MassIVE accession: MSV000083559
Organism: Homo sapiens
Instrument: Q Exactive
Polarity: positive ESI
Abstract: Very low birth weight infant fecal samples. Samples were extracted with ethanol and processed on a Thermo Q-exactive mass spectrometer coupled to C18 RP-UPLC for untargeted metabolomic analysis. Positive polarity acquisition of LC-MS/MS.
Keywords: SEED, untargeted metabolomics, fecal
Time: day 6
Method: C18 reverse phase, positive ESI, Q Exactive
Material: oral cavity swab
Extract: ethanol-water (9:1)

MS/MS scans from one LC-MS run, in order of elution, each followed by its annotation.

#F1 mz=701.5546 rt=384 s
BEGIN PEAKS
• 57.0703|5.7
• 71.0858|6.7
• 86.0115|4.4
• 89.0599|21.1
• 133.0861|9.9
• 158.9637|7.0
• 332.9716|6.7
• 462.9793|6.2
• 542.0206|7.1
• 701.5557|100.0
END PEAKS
Ion C38H78NaO9+, likely [M+Na]+ of C38H78O9; structure open. Another ion of the same compound would help confirm this.

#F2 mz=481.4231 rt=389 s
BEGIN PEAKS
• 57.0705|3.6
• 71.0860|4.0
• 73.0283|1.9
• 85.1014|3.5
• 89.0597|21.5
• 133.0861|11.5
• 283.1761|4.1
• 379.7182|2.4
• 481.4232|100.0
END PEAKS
Ion C28H58NaO4+, likely [M+Na]+ of C28H58O4; structure open.
Chance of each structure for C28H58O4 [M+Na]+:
- 2-[2-(2-docosoxyethoxy)ethoxy]ethanol, CCCCCCCCCCCCCCCCCCCCCCOCCOCCOCCO 0.44
- 1-[2-[2-(2-decoxyethoxy)ethoxy]ethoxy]dodecane, CCCCCCCCCCCCOCCOCCOCCOCCCCCCCCCC 0.04
- none of these 0.52

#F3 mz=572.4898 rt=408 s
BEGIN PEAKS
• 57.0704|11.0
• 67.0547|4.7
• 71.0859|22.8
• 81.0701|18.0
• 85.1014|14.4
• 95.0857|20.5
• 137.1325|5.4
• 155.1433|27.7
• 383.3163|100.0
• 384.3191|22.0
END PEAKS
triacylglycerol; TG 30:0; C33H62O6; [M+NH4]+.

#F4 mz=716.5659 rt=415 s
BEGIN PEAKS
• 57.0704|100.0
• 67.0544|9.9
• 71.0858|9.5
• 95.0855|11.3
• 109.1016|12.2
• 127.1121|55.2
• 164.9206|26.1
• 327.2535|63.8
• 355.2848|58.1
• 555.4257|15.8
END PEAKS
Ion C40H78NO9+, likely [M+NH4]+ of C40H74O9; structure open.
Chance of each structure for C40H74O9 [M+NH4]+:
- CCCCCCCCCC(=O)OC(COCC(COC(=O)CCCCCCC)OC(=O)CCCCCCC)COC(=O)CCCCCCC (in silico) 0.07
- CCCCCCCCCC(=O)OCC(COCC(COC(=O)CCCCCCC)OC(=O)CCCCCCC)OC(=O)CCCCCCC (in silico) 0.06
- none of these 0.87
